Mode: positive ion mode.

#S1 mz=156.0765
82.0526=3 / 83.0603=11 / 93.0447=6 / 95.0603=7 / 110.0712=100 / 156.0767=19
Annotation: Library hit: histidine; C6H9N3O2; [M+H]+; NC(Cc1cnc[nH]1)C(=O)O. Belongs to Organic acids and derivatives / Carboxylic acids and derivatives. Retention 12.1 min. Collision energy 50.
Assigned peaks: 83.0603 C4H7N2+ (*Cc1cnc[nH]1); 93.0447 C5H5N2+ (loss of CH5NO2); 95.0603 C5H7N2+ (loss of CH3NO2); 110.0712 C5H8N3+ histidine immonium; 156.0767 C6H10N3O2+ (precursor)

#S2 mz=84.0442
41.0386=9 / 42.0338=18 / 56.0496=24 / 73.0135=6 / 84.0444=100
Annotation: Composition C4H6NO+; not identified further. Possibly formed in the source. (p = 1.00). Retention 10.9 min. Collision energy 50.
Assigned peaks: 41.0386 C3H5+ (loss of HNCO); 42.0338 C2H4N+ (loss of C2H2O); 56.0496 C3H6N+ (loss of CO); 84.0444 C4H6NO+ (precursor)

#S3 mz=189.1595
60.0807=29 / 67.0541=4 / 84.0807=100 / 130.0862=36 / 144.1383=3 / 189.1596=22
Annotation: Neutral formula C9H20N2O2 ([M+H]+); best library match Nepsilon,nepsilon,nepsilon-trimethyllysine, SMILES C[N+](C)(C)CCCCC(N)C(=O)[O-]. (Organic acids and derivatives / Carboxylic acids and derivatives). Retention 12.2 min. Collision energy 50.
Assigned peaks: 60.0807 C3H10N+ protonated trimethylamine; 67.0541 C5H7+ (loss of C4H14N2O2); 84.0807 C5H10N+ (loss of C4H11NO2); 130.0862 C6H12NO2+ (loss of C3H9N); 144.1383 C8H18NO+ (loss of CH3NO); 189.1596 C9H21N2O2+ (precursor)

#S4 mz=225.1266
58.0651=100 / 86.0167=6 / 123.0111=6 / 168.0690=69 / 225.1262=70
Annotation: Composition C8H21N2O3S+; not identified further. Likely class: Organic sulfonic acids and derivatives. (p = 1.00). Retention 13.8 min. Collision energy 50.
Assigned peaks: 58.0651 C3H8N+ (loss of C5H13NO3S); 123.0111 C3H7O3S+ (loss of C5H14N2); 168.0690 C5H14NO3S+ (loss of C3H7N); 225.1262 C8H21N2O3S+ (precursor)
Chance of each structure for C8H21N2O3S [M]+: 3-aminopropyl-dimethyl-(3-sulfopropyl)azanium, C[N+](C)(CCCN)CCCS(=O)(=O)O 0.30; other 0.70

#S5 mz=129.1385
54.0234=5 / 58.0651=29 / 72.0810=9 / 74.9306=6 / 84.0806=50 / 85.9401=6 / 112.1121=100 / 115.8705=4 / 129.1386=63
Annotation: Composition C7H17N2+; not identified further. Likely class: Organonitrogen compounds. Possibly formed in the source. (p = 1.00). Retention 13.8 min. Collision energy 50.
Assigned peaks: 58.0651 C3H8N+ (loss of C4H9N); 72.0810 C4H10N+ (loss of C3H7N); 84.0806 C5H10N+ (loss of C2H7N); 112.1121 C7H14N+ (loss of NH3); 129.1386 C7H17N2+ (precursor)

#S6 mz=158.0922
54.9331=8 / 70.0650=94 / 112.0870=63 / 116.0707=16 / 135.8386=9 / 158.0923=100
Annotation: C6H12N3O2+; most likely C6H11N3O2 as [M+H]+. No structure assigned. Likely class: Carboxylic acids and derivatives. (p = 0.93). Retention 13.1 min. Collision energy 50.
Assigned peaks: 70.0650 C4H8N+ (loss of C2H4N2O2); 112.0870 C5H10N3+ (loss of CH2O2); 116.0707 C5H10NO2+ (loss of CH2N2); 158.0923 C6H12N3O2+ (precursor)

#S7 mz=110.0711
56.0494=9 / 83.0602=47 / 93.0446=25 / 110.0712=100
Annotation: Composition C5H8N3+; not identified further. Possibly formed in the source. (p = 1.00). Retention 12.2 min. Collision energy 50.
Assigned peaks: 56.0494 C3H6N+ (loss of C2H2N2); 83.0602 C4H7N2+ (loss of HCN); 93.0446 C5H5N2+ (loss of NH3); 110.0712 C5H8N3+ (precursor)

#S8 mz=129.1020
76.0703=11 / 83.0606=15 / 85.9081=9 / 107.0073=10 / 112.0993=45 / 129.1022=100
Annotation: Composition C6H13N2O+; not identified further. (p = 0.98). Retention 11.4 min. Collision energy 50.
Assigned peaks: 83.0606 C4H7N2+ (loss of C2H6O); 129.1022 C6H13N2O+ (precursor)
Chance of each structure for C6H12N2O [M+H]+: N-(3,4,5,6-tetrahydro-2H-azepin-7-yl)hydroxylamine, ONC1=NCCCCC1 0.37; other 0.63

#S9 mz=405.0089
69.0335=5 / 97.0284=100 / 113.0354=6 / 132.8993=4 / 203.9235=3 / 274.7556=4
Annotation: Uridine 5'-diphosphate, O=c1ccn(C2OC(COP(=O)(O)OP(=O)(O)O)C(O)C2O)c(=O)[nH]1 or a close isomer (C9H14N2O12P2, [M+H]+). Likely class: Pyrimidine nucleotides. (p = 0.96). Retention 15.3 min. Collision energy 50.
Assigned peaks: 69.0335 C4H5O+; 97.0284 C5H5O2+

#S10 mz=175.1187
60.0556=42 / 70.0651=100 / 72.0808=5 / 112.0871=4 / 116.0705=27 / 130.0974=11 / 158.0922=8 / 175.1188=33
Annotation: [M+H]+ of Arginine (C6H14N4O2); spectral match. N=C(N)NCCCC(N)C(=O)O. (Organic acids and derivatives > Carboxylic acids and derivatives). Retention 13.0 min. Collision energy 50.
Assigned peaks: 70.0651 C4H8N+ (loss of C2H7N3O2); 72.0808 C4H10N+ (loss of C2H5N3O2); 112.0871 C5H10N3+ (loss of CH5NO2); 116.0705 C5H10NO2+ (*CCCC(N)C(=O)O); 130.0974 C5H12N3O+ (loss of CH3NO); 158.0922 C6H12N3O2+ (loss of NH3); 175.1188 C6H15N4O2+ (precursor)

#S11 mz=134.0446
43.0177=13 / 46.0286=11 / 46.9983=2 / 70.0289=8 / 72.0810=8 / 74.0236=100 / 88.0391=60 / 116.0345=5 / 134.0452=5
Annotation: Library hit: Aspartic acid; C4H7NO4; [M+H]+; NC(CC(=O)O)C(=O)O. Belongs to Organic acids and derivatives / Carboxylic acids and derivatives. Retention 11.9 min. Collision energy 50.
Assigned peaks: 43.0177 C2H3O+ (loss of C2H5NO3); 46.0286 CH4NO+ (loss of C3H4O3); 70.0289 C3H4NO+ (loss of CH2O2 + H2O); 74.0236 C2H4NO2+ (loss of C2H4O2); 88.0391 C3H6NO2+ (loss of CH2O2); 116.0345 C4H6NO3+ (loss of H2O); 134.0452 C4H8NO4+ (precursor)

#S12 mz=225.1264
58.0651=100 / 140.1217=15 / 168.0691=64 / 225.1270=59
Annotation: Composition C8H21N2O3S+; not identified further. (p = 0.93). Retention 12.9 min. Collision energy 50.
Assigned peaks: 58.0651 C3H8N+ (loss of C5H13NO3S); 168.0691 C5H14NO3S+ (loss of C3H7N); 225.1270 C8H21N2O3S+ (precursor)

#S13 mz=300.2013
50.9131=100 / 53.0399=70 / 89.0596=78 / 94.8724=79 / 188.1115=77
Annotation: Unassigned. Retention 11.5 min. Collision energy 50.

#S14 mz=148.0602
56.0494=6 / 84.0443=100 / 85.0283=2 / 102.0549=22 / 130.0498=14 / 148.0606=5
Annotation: [M+H]+ of glutamic acid (C5H9NO4); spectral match. NC(CCC(=O)O)C(=O)O. Compound class: Carboxylic acids and derivatives. Retention 11.0 min. Collision energy 50.
Assigned peaks: 56.0494 C3H6N+ (loss of C2H4O4); 84.0443 C4H6NO+ (loss of CH2O2 + H2O); 85.0283 C4H5O2+ (loss of CH5NO2); 102.0549 C4H8NO2+ (loss of CH2O2); 130.0498 C5H8NO3+ (loss of H2O); 148.0606 C5H10NO4+ (precursor)

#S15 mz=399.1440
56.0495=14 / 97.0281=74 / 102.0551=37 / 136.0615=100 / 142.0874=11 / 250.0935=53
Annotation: Neutral formula C15H22N6O5S ([M+H]+); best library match S-adenosyl-L-methionine, SMILES C[S+](CCC(N)C(=O)[O-])CC1OC(n2cnc3c(N)ncnc32)C(O)C1O. Class: Nucleosides, nucleotides, and analogues > 5-deoxyribonucleosides. Retention 13.0 min. Collision energy 50.
Assigned peaks: 56.0495 C3H6N+; 97.0281 C5H5O2+; 102.0551 C4H8NO2+; 136.0615 C5H6N5+ protonated adenine; 250.0935 C10H12N5O3+ (*CC1OC(n2cnc3c(N)ncnc32)C(O)C1O)

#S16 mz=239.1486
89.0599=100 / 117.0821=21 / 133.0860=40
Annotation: Composition C10H23O6+; not identified further. (p = 0.98). Retention 11.9 min. Collision energy 50.
Assigned peaks: 89.0599 C4H9O2+ (loss of C6H14O4); 133.0860 C6H13O3+ (loss of C4H10O3)
Chance of each structure for C10H22O6 [M+H]+: pentaethylene glycol, OCCOCCOCCOCCOCCO 0.48; other 0.52

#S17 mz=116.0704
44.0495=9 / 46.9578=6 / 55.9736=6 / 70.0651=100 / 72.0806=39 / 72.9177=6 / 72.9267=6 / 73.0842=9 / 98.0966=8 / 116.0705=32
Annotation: Composition C5H10NO2+; not identified further. Likely class: Carboxylic acids and derivatives. Possibly formed in the source. (p = 1.00). Retention 11.0 min. Collision energy 50.
Assigned peaks: 44.0495 C2H6N+ (loss of C3H4O2); 70.0651 C4H8N+ (loss of CH2O2); 72.0806 C4H10N+ (loss of CO2); 116.0705 C5H10NO2+ (precursor)

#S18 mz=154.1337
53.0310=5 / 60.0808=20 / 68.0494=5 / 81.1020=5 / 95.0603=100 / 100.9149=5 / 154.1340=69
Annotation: Composition C8H16N3+; not identified further. Possibly formed in the source. (p = 1.00). Retention 11.0 min. Collision energy 50.
Assigned peaks: 60.0808 C3H10N+ (loss of C5H6N2); 68.0494 C4H6N+ (loss of C4H10N2); 95.0603 C5H7N2+ (loss of C3H9N); 154.1340 C8H16N3+ (precursor)

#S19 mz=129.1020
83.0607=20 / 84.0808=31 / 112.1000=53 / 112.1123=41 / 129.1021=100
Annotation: Composition C6H13N2O+; not identified further. (p = 1.00). Retention 12.9 min. Collision energy 50.
Assigned peaks: 83.0607 C4H7N2+ (loss of C2H6O); 84.0808 C5H10N+ (loss of CH3NO); 129.1021 C6H13N2O+ (precursor)
Chance of each structure for C6H12N2O [M+H]+: 1-oxido-4-aza-1-azoniabicyclo[2.2.2]octane, [O-][N+]12CCN(CC1)CC2 0.22; 6-hydroxy-1,6-diazabicyclo[3.2.1]octane, ON1CN2CCCC1C2 0.04; other 0.74

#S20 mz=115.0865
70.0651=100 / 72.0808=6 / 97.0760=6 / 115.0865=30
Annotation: Composition C5H11N2O+; not identified further. Likely class: Carboxylic acids and derivatives. (p = 1.00). Retention 13.8 min. Collision energy 50.
Assigned peaks: 70.0651 C4H8N+ (loss of CH3NO); 72.0808 C4H10N+ (loss of HNCO); 97.0760 C5H9N2+ (loss of H2O); 115.0865 C5H11N2O+ (precursor)
Chance of each structure: 3-aminopiperidin-2-one, NC1CCCNC1=O as [M+H]+ 0.34; Ornithine, NCCCC(N)C(=O)O as [M+H-H2O]+ 0.28; prolinamide, NC(=O)C1CCCN1 as [M+H]+ 0.07; other 0.31

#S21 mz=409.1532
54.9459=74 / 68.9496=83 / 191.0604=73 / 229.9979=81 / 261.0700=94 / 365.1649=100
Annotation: Unassigned. Retention 11.4 min. Collision energy 50.

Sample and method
Source: Homo sapiens (uninfected)
Mass spectrometer: Thermo Orbitrap Exploris 240
Treatment: vehicle (DMSO)
Time: 8 h
Material: red blood cells
Health: uninfected
Run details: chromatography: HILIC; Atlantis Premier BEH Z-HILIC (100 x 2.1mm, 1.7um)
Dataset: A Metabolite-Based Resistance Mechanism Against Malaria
